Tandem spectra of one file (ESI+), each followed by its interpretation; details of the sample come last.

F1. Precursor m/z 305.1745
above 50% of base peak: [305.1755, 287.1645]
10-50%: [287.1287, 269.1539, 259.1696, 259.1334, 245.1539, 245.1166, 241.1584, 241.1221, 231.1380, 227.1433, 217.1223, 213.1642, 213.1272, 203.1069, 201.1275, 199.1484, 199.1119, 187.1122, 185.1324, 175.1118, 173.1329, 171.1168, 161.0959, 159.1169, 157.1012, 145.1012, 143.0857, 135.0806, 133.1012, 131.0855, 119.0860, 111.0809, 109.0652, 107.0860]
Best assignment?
Ion formula C18H25O4+; adduct and structure open. Retention time: 453 s.
Peak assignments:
305.1755: C18H25O4+ precursor
287.1645: C18H23O3+ (H2O lost)
269.1539: C18H21O2+ (2 H2O lost)
259.1696: C17H23O2+ (CH2O2 lost)
259.1334: C16H19O3+ (C2H6O lost)
245.1539: C16H21O2+ (C2H4O2 lost)
241.1584: C17H21O+ (CH2O2 + H2O lost)
241.1221: C16H17O2+ (C2H8O2 lost)
231.1380: C15H19O2+ (C3H6O2 lost)
227.1433: C16H19O+ (C2H6O3 lost)
217.1223: C14H17O2+ (C4H8O2 lost)
213.1642: C16H21+ (C2H4O4 lost)
213.1272: C15H17O+ (C3H8O3 lost)
203.1069: C13H15O2+
201.1275: C14H17O+
199.1484: C15H19+
199.1119: C14H15O+
187.1122: C13H15O+
185.1324: C14H17+
175.1118: C12H15O+
173.1329: C13H17+
171.1168: C13H15+
161.0959: C11H13O+
159.1169: C12H15+
143.0857: C11H11+
135.0806: C9H11O+
131.0855: C10H11+
119.0860: C9H11+
111.0809: C7H11O+
109.0652: C7H9O+
107.0860: C8H11+

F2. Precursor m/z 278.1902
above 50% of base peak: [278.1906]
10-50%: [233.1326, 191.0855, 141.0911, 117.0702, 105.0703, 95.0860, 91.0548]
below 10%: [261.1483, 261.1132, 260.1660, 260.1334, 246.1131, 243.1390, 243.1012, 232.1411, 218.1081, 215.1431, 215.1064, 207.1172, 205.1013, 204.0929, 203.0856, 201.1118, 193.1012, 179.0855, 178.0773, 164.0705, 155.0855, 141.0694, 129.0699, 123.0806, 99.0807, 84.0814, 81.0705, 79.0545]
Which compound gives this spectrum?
Ion formula C20H24N+; adduct and structure open. Class: Dibenzocycloheptenes. Retention time: 454 s.
Peak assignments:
278.1906: C20H24N+ precursor
233.1326: C18H17+ (C2H7N lost)
205.1013: C16H13+ (C4H11N lost)
191.0855: C15H11+ (C5H13N lost)
179.0855: C14H11+ (C6H13N lost)
155.0855: C12H11+
129.0699: C10H9+
117.0702: C9H9+
105.0703: C8H9+
95.0860: C7H11+
91.0548: C7H7+
84.0814: C5H10N+
81.0705: C6H9+

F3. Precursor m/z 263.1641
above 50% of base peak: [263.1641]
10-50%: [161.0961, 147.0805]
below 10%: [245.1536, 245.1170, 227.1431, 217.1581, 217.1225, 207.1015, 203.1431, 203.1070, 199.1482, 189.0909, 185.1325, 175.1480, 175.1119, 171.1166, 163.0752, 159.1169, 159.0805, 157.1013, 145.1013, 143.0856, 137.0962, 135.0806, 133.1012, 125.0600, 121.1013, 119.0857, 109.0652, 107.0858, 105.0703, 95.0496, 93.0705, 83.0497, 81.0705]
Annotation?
Level 3: related to the [M+H-H2O]+ ion of artemisinin, CC1CCC2C(C)C(=O)OC3OC4(C)CCC1C32OO4, with +CH2 -O (-1.9793 Da). Ion formula C16H23O3+. The scaffold is a hypothesis. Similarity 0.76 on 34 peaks. Retention time: 455 s.
Peak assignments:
263.1641: C16H23O3+ precursor
245.1536: C16H21O2+ (H2O lost)
227.1431: C16H19O+ (2 H2O lost)
207.1015: C12H15O3+ (C4H8 lost)
203.1431: C14H19O+ (C2H4O2 lost)
199.1482: C15H19+ (CH2O2 + H2O lost)
189.0909: C12H13O2+ (C4H10O lost)
185.1325: C14H17+ (C2H6O3 lost)
175.1480: C13H19+ (C3H4O3 lost)
175.1119: C12H15O+ (C4H8O2 lost)
171.1166: C13H15+ (C3H8O3 lost)
161.0961: C11H13O+
159.1169: C12H15+
159.0805: C11H11O+
147.0805: C10H11O+
143.0856: C11H11+
135.0806: C9H11O+
121.1013: C9H13+
119.0857: C9H11+
109.0652: C7H9O+
107.0858: C8H11+
105.0703: C8H9+
95.0496: C6H7O+
93.0705: C7H9+
81.0705: C6H9+

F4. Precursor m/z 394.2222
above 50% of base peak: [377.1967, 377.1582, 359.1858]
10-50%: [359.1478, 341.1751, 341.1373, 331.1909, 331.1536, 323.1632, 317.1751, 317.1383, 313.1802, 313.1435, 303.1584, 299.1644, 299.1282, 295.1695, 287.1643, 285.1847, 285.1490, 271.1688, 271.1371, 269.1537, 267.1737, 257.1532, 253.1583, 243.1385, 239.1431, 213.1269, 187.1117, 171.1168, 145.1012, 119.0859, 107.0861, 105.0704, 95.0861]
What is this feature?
Likely formula C21H28O6 ([M+NH4]+, ion C21H32NO6+). Retention time: 456 s.
Peak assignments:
377.1967: C21H29O6+ (NH3 lost)
359.1858: C21H27O5+ (H2O + NH3 lost)
341.1751: C21H25O4+ (2 H2O + NH3 lost)
331.1909: C20H27O4+ (CH5NO2 lost)
317.1751: C19H25O4+ (C2H7NO2 lost)
317.1383: C18H21O5+ (C3H11NO lost)
313.1802: C20H25O3+ (CH7NO3 lost)
313.1435: C19H21O4+ (C2H11NO2 lost)
299.1644: C19H23O3+ (C2H9NO3 lost)
299.1282: C18H19O4+ (C3H13NO2 lost)
295.1695: C20H23O2+ (CH9NO4 lost)
287.1643: C18H23O3+
285.1847: C19H25O2+
285.1490: C18H21O3+
269.1537: C18H21O2+
243.1385: C16H19O2+
187.1117: C13H15O+
171.1168: C13H15+
119.0859: C9H11+
107.0861: C8H11+
105.0704: C8H9+
95.0861: C7H11+

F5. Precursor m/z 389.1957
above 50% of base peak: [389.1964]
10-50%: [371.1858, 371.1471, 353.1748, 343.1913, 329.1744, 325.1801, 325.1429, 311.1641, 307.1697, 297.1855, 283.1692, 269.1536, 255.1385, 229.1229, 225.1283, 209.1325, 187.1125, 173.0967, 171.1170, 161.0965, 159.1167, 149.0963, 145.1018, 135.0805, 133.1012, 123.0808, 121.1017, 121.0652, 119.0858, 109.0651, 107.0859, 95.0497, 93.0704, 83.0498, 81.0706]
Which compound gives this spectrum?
Ion formula C22H29O6+; adduct and structure open. Retention time: 458 s.
Peak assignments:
389.1964: C22H29O6+ precursor
371.1858: C22H27O5+ (H2O lost)
353.1748: C22H25O4+ (2 H2O lost)
343.1913: C21H27O4+ (CH2O2 lost)
329.1744: C20H25O4+ (C2H4O2 lost)
325.1801: C21H25O3+ (CH2O2 + H2O lost)
311.1641: C20H23O3+ (C2H6O3 lost)
307.1697: C21H23O2+ (CH6O4 lost)
297.1855: C20H25O2+ (C2H4O4 lost)
283.1692: C19H23O2+
269.1536: C18H21O2+
255.1385: C17H19O2+
229.1229: C15H17O2+
225.1283: C16H17O+
209.1325: C16H17+
187.1125: C13H15O+
171.1170: C13H15+
161.0965: C11H13O+
159.1167: C12H15+
149.0963: C10H13O+
135.0805: C9H11O+
123.0808: C8H11O+
121.1017: C9H13+
121.0652: C8H9O+
119.0858: C9H11+
109.0651: C7H9O+
107.0859: C8H11+
95.0497: C6H7O+
93.0704: C7H9+
83.0498: C5H7O+
81.0706: C6H9+

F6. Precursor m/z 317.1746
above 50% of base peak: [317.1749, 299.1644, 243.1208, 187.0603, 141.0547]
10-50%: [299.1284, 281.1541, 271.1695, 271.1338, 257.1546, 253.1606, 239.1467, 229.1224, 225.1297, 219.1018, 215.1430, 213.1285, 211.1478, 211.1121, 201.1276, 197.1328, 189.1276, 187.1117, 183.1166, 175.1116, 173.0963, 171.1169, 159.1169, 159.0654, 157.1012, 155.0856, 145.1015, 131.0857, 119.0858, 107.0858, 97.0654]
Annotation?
Ion formula C19H25O4+; adduct and structure open. Retention time: 461 s.
Peak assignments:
317.1749: C19H25O4+ precursor
299.1644: C19H23O3+ (H2O lost)
281.1541: C19H21O2+ (2 H2O lost)
271.1695: C18H23O2+ (CH2O2 lost)
271.1338: C17H19O3+ (C2H6O lost)
257.1546: C17H21O2+ (C2H4O2 lost)
229.1224: C15H17O2+ (C4H8O2 lost)
219.1018: C13H15O3+ (C6H10O lost)
215.1430: C15H19O+
213.1285: C15H17O+
211.1478: C16H19+
211.1121: C15H15O+
201.1276: C14H17O+
197.1328: C15H17+
189.1276: C13H17O+
187.1117: C13H15O+
183.1166: C14H15+
175.1116: C12H15O+
171.1169: C13H15+
159.1169: C12H15+
159.0654: C7H11O4+
155.0856: C12H11+
141.0547: C7H9O3+
131.0857: C10H11+
119.0858: C9H11+
107.0858: C8H11+
97.0654: C6H9O+

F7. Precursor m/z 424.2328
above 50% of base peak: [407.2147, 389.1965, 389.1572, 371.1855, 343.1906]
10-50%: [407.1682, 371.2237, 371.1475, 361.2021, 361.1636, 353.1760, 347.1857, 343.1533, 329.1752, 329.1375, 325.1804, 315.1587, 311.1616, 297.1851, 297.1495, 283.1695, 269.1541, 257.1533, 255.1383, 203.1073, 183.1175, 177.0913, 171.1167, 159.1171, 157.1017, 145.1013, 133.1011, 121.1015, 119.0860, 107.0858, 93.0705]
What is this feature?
Likely formula C22H30O7 ([M+NH4]+, ion C22H34NO7+). Retention time: 462 s.
Peak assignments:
389.1965: C22H29O6+ (H2O + NH3 lost)
371.1855: C22H27O5+ (2 H2O + NH3 lost)
361.2021: C21H29O5+ (CH5NO2 lost)
353.1760: C22H25O4+ (H9NO3 lost)
347.1857: C20H27O5+ (C2H7NO2 lost)
343.1906: C21H27O4+ (CH7NO3 lost)
329.1752: C20H25O4+ (C2H9NO3 lost)
325.1804: C21H25O3+ (CH9NO4 lost)
297.1851: C20H25O2+
297.1495: C19H21O3+
283.1695: C19H23O2+
203.1073: C13H15O2+
183.1175: C14H15+
177.0913: C11H13O2+
171.1167: C13H15+
159.1171: C12H15+
121.1015: C9H13+
119.0860: C9H11+
107.0858: C8H11+
93.0705: C7H9+

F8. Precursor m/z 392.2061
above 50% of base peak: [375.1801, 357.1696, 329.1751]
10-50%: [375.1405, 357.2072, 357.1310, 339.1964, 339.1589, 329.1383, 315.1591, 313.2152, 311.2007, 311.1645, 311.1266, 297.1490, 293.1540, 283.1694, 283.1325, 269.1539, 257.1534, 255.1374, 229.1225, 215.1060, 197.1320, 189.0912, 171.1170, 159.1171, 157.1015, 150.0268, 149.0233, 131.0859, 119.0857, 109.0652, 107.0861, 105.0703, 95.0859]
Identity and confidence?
Likely formula C21H26O6 ([M+NH4]+, ion C21H30NO6+). Retention time: 465 s.
Peak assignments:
375.1801: C21H27O6+ (NH3 lost)
357.1696: C21H25O5+ (H2O + NH3 lost)
339.1589: C21H23O4+ (2 H2O + NH3 lost)
329.1751: C20H25O4+ (CH5NO2 lost)
329.1383: C19H21O5+ (C2H9NO lost)
315.1591: C19H23O4+ (C2H7NO2 lost)
311.1645: C20H23O3+ (CH7NO3 lost)
297.1490: C19H21O3+ (C2H9NO3 lost)
293.1540: C20H21O2+ (CH9NO4 lost)
283.1694: C19H23O2+
269.1539: C18H21O2+
257.1534: C17H21O2+
229.1225: C15H17O2+
189.0912: C12H13O2+
171.1170: C13H15+
159.1171: C12H15+
149.0233: C8H5O3+
131.0859: C10H11+
119.0857: C9H11+
109.0652: C7H9O+
107.0861: C8H11+
105.0703: C8H9+
95.0859: C7H11+

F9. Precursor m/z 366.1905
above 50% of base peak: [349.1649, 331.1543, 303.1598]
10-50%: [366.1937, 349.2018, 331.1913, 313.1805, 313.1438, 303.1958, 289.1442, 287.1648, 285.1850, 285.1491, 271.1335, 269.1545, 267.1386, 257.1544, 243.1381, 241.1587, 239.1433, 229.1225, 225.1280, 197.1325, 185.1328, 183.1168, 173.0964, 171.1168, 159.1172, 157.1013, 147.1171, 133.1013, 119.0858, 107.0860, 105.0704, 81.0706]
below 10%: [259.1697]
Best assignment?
Likely formula C19H24O6 ([M+NH4]+, ion C19H28NO6+). Retention time: 467 s.
Peak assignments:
366.1937: C19H28NO6+ precursor
349.1649: C19H25O6+ (NH3 lost)
331.1543: C19H23O5+ (H2O + NH3 lost)
313.1438: C19H21O4+ (2 H2O + NH3 lost)
303.1598: C18H23O4+ (CH5NO2 lost)
289.1442: C17H21O4+ (C2H7NO2 lost)
287.1648: C18H23O3+ (CH5NO3 lost)
285.1491: C18H21O3+ (CH7NO3 lost)
271.1335: C17H19O3+ (C2H9NO3 lost)
269.1545: C18H21O2+ (CH7NO4 lost)
267.1386: C18H19O2+ (CH9NO4 lost)
259.1697: C17H23O2+
257.1544: C17H21O2+
243.1381: C16H19O2+
241.1587: C17H21O+
239.1433: C17H19O+
229.1225: C15H17O2+
225.1280: C16H17O+
197.1325: C15H17+
185.1328: C14H17+
183.1168: C14H15+
171.1168: C13H15+
159.1172: C12H15+
147.1171: C11H15+
119.0858: C9H11+
107.0860: C8H11+
105.0704: C8H9+
81.0706: C6H9+

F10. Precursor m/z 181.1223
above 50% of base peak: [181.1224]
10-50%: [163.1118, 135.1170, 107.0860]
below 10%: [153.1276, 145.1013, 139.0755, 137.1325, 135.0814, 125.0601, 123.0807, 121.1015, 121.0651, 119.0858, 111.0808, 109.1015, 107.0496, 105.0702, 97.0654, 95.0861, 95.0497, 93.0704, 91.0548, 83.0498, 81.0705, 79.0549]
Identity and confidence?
Level 2: Dihydroactinidiolide | C11H16O2 | [M+H]+ | CC1(C)CCCC2(C)OC(=O)C=C12. Class: Organoheterocyclic compounds > Benzofurans. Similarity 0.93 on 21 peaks. Retention time: 467 s.
Peak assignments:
181.1224: C11H17O2+ precursor
163.1118: C11H15O+ (H2O lost)
153.1276: C10H17O+ (CO lost)
139.0755: C8H11O2+ (C3H6 lost)
137.1325: C10H17+ (CO2 lost)
135.1170: C10H15+ (CH2O2 lost)
125.0601: C7H9O2+ (C4H8 lost)
123.0807: C8H11O+ (C3H6O lost)
121.1015: C9H13+ (C2H4O2 lost)
121.0651: C8H9O+ (C3H8O lost)
119.0858: C9H11+ (C2H6O2 lost)
109.1015: C8H13+ (C3H4O2 lost)
107.0860: C8H11+ (C3H6O2 lost)
107.0496: C7H7O+ (C4H10O lost)
105.0702: C8H9+ (C3H8O2 lost)
97.0654: C6H9O+ (C5H8O lost)
95.0861: C7H11+ (C4H6O2 lost)
93.0704: C7H9+ (C4H8O2 lost)
91.0548: C7H7+ (C4H10O2 lost)
81.0705: C6H9+
79.0549: C6H7+

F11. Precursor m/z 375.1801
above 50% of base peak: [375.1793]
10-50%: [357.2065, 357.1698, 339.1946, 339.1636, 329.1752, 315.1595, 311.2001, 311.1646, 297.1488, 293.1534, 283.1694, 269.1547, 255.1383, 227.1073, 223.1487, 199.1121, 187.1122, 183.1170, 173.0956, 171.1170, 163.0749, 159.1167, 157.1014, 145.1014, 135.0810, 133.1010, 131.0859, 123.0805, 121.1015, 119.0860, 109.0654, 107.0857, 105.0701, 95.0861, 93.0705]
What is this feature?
Ion formula C21H27O6+; adduct and structure open. Retention time: 468 s.
Peak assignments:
375.1793: C21H27O6+ precursor
357.1698: C21H25O5+ (H2O lost)
329.1752: C20H25O4+ (CH2O2 lost)
315.1595: C19H23O4+ (C2H4O2 lost)
311.1646: C20H23O3+ (CH2O2 + H2O lost)
297.1488: C19H21O3+ (C2H6O3 lost)
293.1534: C20H21O2+ (CH6O4 lost)
283.1694: C19H23O2+ (C2H4O4 lost)
269.1547: C18H21O2+
255.1383: C17H19O2+
227.1073: C15H15O2+
223.1487: C17H19+
199.1121: C14H15O+
187.1122: C13H15O+
183.1170: C14H15+
171.1170: C13H15+
163.0749: C10H11O2+
159.1167: C12H15+
135.0810: C9H11O+
131.0859: C10H11+
123.0805: C8H11O+
121.1015: C9H13+
119.0860: C9H11+
109.0654: C7H9O+
107.0857: C8H11+
105.0701: C8H9+
95.0861: C7H11+
93.0705: C7H9+

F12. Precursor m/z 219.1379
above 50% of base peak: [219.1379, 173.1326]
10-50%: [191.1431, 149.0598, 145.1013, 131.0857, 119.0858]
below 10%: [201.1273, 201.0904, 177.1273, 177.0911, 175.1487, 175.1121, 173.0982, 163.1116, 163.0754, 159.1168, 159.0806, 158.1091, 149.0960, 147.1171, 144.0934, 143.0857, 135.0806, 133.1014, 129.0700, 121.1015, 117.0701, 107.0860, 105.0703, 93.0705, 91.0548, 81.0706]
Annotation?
Ion formula C14H19O2+; adduct and structure open. Retention time: 469 s.
Peak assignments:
219.1379: C14H19O2+ precursor
201.1273: C14H17O+ (H2O lost)
191.1431: C13H19O+ (CO lost)
177.1273: C12H17O+ (C2H2O lost)
177.0911: C11H13O2+ (C3H6 lost)
173.1326: C13H17+ (CH2O2 lost)
159.1168: C12H15+ (C2H4O2 lost)
159.0806: C11H11O+ (C3H8O lost)
149.0598: C9H9O2+ (C5H10 lost)
147.1171: C11H15+ (C3H4O2 lost)
131.0857: C10H11+ (C4H8O2 lost)
119.0858: C9H11+
107.0860: C8H11+
105.0703: C8H9+
91.0548: C7H7+

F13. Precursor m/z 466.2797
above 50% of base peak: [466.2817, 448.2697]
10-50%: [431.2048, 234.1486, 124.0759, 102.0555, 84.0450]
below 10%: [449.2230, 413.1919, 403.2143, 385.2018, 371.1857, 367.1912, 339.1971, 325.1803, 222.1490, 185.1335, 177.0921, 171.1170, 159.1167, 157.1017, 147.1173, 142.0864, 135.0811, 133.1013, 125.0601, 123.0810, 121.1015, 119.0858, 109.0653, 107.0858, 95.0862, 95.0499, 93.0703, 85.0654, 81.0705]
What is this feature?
Ion formula C25H40NO7+; adduct and structure open. Retention time: 470 s.
Peak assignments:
466.2817: C25H40NO7+ precursor
448.2697: C25H38NO6+ (H2O lost)
385.2018: C23H29O5+ (C2H11NO2 lost)
371.1857: C22H27O5+ (C3H13NO2 lost)
367.1912: C23H27O4+ (C2H13NO3 lost)
234.1486: C14H20NO2+
222.1490: C13H20NO2+
171.1170: C13H15+
159.1167: C12H15+
142.0864: C7H12NO2+
124.0759: C7H10NO+
123.0810: C8H11O+
119.0858: C9H11+
109.0653: C7H9O+
107.0858: C8H11+
102.0555: C4H8NO2+
95.0862: C7H11+
93.0703: C7H9+
85.0654: C5H9O+
84.0450: C4H6NO+
81.0705: C6H9+

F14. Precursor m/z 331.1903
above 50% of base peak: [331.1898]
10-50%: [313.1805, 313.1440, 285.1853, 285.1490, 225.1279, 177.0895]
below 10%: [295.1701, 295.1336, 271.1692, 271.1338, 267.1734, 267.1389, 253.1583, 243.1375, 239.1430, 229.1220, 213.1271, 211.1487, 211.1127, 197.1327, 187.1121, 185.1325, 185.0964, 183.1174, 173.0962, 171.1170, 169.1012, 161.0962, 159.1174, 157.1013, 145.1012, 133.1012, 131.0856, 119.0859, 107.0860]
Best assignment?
Ion formula C20H27O4+; adduct and structure open. Retention time: 471 s.
Peak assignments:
331.1898: C20H27O4+ precursor
313.1805: C20H25O3+ (H2O lost)
295.1701: C20H23O2+ (2 H2O lost)
285.1853: C19H25O2+ (CH2O2 lost)
285.1490: C18H21O3+ (C2H6O lost)
271.1692: C18H23O2+ (C2H4O2 lost)
271.1338: C17H19O3+ (C3H8O lost)
267.1389: C18H19O2+ (C2H8O2 lost)
239.1430: C17H19O+ (C3H8O3 lost)
229.1220: C15H17O2+
225.1279: C16H17O+
213.1271: C15H17O+
211.1487: C16H19+
211.1127: C15H15O+
197.1327: C15H17+
187.1121: C13H15O+
185.1325: C14H17+
185.0964: C13H13O+
183.1174: C14H15+
171.1170: C13H15+
169.1012: C13H13+
161.0962: C11H13O+
159.1174: C12H15+
131.0856: C10H11+
119.0859: C9H11+
107.0860: C8H11+

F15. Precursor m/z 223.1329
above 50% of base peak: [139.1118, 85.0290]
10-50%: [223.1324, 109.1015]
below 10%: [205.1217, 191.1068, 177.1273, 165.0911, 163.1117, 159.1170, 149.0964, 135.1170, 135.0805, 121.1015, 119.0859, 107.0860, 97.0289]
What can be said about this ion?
Ion formula C13H19O3+; adduct and structure open. Retention time: 472 s.
Peak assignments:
223.1324: C13H19O3+ precursor
191.1068: C12H15O2+ (CH4O lost)
165.0911: C10H13O2+ (C3H6O lost)
163.1117: C11H15O+ (C2H4O2 lost)
139.1118: C9H15O+ (C4H4O2 lost)
121.1015: C9H13+
109.1015: C8H13+
85.0290: C4H5O2+

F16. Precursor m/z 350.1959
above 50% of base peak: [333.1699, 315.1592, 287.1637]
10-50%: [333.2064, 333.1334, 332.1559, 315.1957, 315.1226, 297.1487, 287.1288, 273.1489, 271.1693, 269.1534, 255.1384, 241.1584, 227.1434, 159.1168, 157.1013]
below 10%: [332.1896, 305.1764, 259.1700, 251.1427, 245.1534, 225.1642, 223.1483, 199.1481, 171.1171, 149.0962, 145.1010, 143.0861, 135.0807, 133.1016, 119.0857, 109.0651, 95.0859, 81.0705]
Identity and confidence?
Likely formula C19H24O5 ([M+NH4]+, ion C19H28NO5+). Retention time: 472 s.
Peak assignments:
333.1699: C19H25O5+ (NH3 lost)
315.1592: C19H23O4+ (H2O + NH3 lost)
305.1764: C18H25O4+ (CH3NO lost)
297.1487: C19H21O3+ (2 H2O + NH3 lost)
287.1288: C17H19O4+ (C2H9NO lost)
273.1489: C17H21O3+ (C2H7NO2 lost)
271.1693: C18H23O2+ (CH5NO3 lost)
269.1534: C18H21O2+ (CH7NO3 lost)
259.1700: C17H23O2+ (C2H5NO3 lost)
255.1384: C17H19O2+ (C2H9NO3 lost)
251.1427: C18H19O+ (CH9NO4 lost)
245.1534: C16H21O2+
241.1584: C17H21O+
227.1434: C16H19O+
225.1642: C17H21+
223.1483: C17H19+
199.1481: C15H19+
171.1171: C13H15+
159.1168: C12H15+
149.0962: C10H13O+
143.0861: C11H11+
135.0807: C9H11O+
119.0857: C9H11+
109.0651: C7H9O+
95.0859: C7H11+
81.0705: C6H9+

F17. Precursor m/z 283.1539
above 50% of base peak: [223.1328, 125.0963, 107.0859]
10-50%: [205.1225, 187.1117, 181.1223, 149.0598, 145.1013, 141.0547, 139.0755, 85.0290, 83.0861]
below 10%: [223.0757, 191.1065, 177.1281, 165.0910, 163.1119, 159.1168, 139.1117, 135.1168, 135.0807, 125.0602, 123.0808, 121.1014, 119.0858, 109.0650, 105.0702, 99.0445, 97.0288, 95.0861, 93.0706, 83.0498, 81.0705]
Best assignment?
Likely formula C15H22O5 ([M+H]+, ion C15H23O5+). Retention time: 474 s.
Peak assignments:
223.1328: C13H19O3+ (C2H4O2 lost)
205.1225: C13H17O2+ (C2H6O3 lost)
187.1117: C13H15O+ (C2H8O4 lost)
181.1223: C11H17O2+
165.0910: C10H13O2+
149.0598: C9H9O2+
141.0547: C7H9O3+
139.1117: C9H15O+
139.0755: C8H11O2+
125.0963: C8H13O+
121.1014: C9H13+
107.0859: C8H11+
85.0290: C4H5O2+
83.0861: C6H11+
83.0498: C5H7O+

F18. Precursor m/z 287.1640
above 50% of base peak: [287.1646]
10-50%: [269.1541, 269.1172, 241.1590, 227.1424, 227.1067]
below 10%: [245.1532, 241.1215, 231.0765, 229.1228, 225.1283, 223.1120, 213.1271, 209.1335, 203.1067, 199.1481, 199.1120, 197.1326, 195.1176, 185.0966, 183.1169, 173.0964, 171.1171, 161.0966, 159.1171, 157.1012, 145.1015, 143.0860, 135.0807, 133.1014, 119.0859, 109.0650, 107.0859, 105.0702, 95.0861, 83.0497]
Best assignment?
Ion formula C18H23O3+; adduct and structure open. Retention time: 475 s.
Peak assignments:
287.1646: C18H23O3+ precursor
269.1541: C18H21O2+ (H2O lost)
241.1590: C17H21O+ (CH2O2 lost)
229.1228: C15H17O2+ (C3H6O lost)
227.1067: C15H15O2+ (C3H8O lost)
225.1283: C16H17O+ (C2H6O2 lost)
223.1120: C16H15O+ (C2H8O2 lost)
213.1271: C15H17O+ (C3H6O2 lost)
209.1335: C16H17+ (C2H6O3 lost)
203.1067: C13H15O2+ (C5H8O lost)
199.1481: C15H19+ (C3H4O3 lost)
199.1120: C14H15O+ (C4H8O2 lost)
197.1326: C15H17+ (C3H6O3 lost)
195.1176: C15H15+ (C3H8O3 lost)
185.0966: C13H13O+
183.1169: C14H15+
171.1171: C13H15+
161.0966: C11H13O+
159.1171: C12H15+
143.0860: C11H11+
135.0807: C9H11O+
119.0859: C9H11+
109.0650: C7H9O+
107.0859: C8H11+
105.0702: C8H9+
95.0861: C7H11+
83.0497: C5H7O+

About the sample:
Source given for the study: environmental samples
Instrument: Q Exactive
Preparation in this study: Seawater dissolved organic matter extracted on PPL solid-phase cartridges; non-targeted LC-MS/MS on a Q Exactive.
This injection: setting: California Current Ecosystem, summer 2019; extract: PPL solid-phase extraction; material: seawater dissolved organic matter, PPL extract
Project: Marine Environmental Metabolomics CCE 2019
